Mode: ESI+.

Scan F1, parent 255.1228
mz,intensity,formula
59.0497,142,C3H7O+
72.0811,415,
81.0701,197,C6H9+
83.0494,172,C5H7O+
95.0855,187,C7H11+
99.0441,171,C5H7O2+
101.0599,281,C5H9O2+
109.0649,195,C7H9O+
123.0806,150,C8H11O+
123.1168,150,C9H15+
141.0912,154,C8H13O2+
169.0860,846,C9H13O3+ (C4H6O2 lost)
181.0497,999,C9H9O4+ (C4H10O lost)
209.0808,680,C11H13O4+ (C2H6O lost)
ID: Ion C13H19O5+, likely [M+H]+ of C13H18O5; structure open. Estimated probability 0.90. RT = 3.3 min

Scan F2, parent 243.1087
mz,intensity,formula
60.0451,39,
70.0655,79,C4H8N+
84.0811,111,C5H10N+
85.0591,37,
98.9754,82,
104.1071,835,
110.0714,999,C5H8N3+
115.0868,42,C5H11N2O+
130.0499,41,C5H8NO3+
154.9780,44,
156.0771,554,C6H10N3O2+ (C3H5NO2 lost)
197.1035,55,C8H13N4O2+ (CH2O2 lost)
225.0991,310,C9H13N4O3+ (H2O lost)
243.1092,201,precursor
ID: Ion formula C9H15N4O4+; adduct and structure open. Class: Carboxylic acids and derivatives. Estimated probability 1.00. RT = 0.2 min

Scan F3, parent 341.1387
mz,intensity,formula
95.0496,93,C6H7O+
95.0861,78,C7H11+
99.0445,126,C5H7O2+
109.0653,122,C7H9O+
111.0808,81,C7H11O+
123.0808,82,C8H11O+
137.0599,999,C8H9O2+
161.0607,138,C10H9O2+
175.0754,278,C11H11O2+
199.0766,99,C13H11O2+
219.0810,84,C16H11O+
251.1066,172,C17H15O2+ (C3H6O3 lost)
279.1025,135,C18H15O3+ (C2H6O2 lost)
311.1302,126,
ID: Ion formula C20H21O5+; adduct and structure open. Estimated probability 0.99. RT = 3.2 min

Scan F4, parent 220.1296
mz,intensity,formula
60.0449,161,C2H6NO+
70.0655,889,C4H8N+
73.0288,81,C3H5O2+
97.0284,112,C5H5O2+
115.0868,999,C5H11N2O+
116.0707,127,C5H10NO2+
157.0976,199,C7H13N2O2+ (CH5NO2 lost)
161.0280,68,
191.0391,136,
200.0444,114,
202.0710,87,
202.1196,86,C8H16N3O3+ (H2O lost)
203.1025,146,C8H15N2O4+ (NH3 lost)
220.1302,100,precursor
ID: Ion C8H18N3O4+, likely [M+H]+ of C8H17N3O4; structure open. Estimated probability 0.98. RT = 0.2 min

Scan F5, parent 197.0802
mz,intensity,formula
91.0544,124,C7H7+
95.0492,100,C6H7O+
109.0649,317,C7H9O+ (C3H4O3 lost)
119.0492,143,C8H7O+ (C2H6O3 lost)
123.0804,77,
125.0600,72,C7H9O2+ (C3H4O2 lost)
133.0285,138,
137.0599,999,C8H9O2+ (C2H4O2 lost)
147.0441,222,C9H7O2+ (CH6O2 lost)
151.0391,174,C8H7O3+ (C2H6O lost)
151.0755,101,C9H11O2+ (CH2O2 lost)
165.0552,247,C9H9O3+ (CH4O lost)
179.0704,128,C10H11O3+ (H2O lost)
197.0790,414,precursor
ID: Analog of 1-(2,4-dihydroxy-5-methylphenyl)-2-(4-methylphenoxy)ethanone (Cc1ccc(OCC(=O)c2cc(C)c(O)cc2O)cc1); mass difference -76.0313, -C6H4. That gives C10H12O4 ([M+H]+). The link is tentative. RT = 0.4 min

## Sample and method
Sample origin: Homo sapiens
Mass spectrometer: Q Exactive
Run details: material: skin swab
Title: Pharm vs Control Skin study
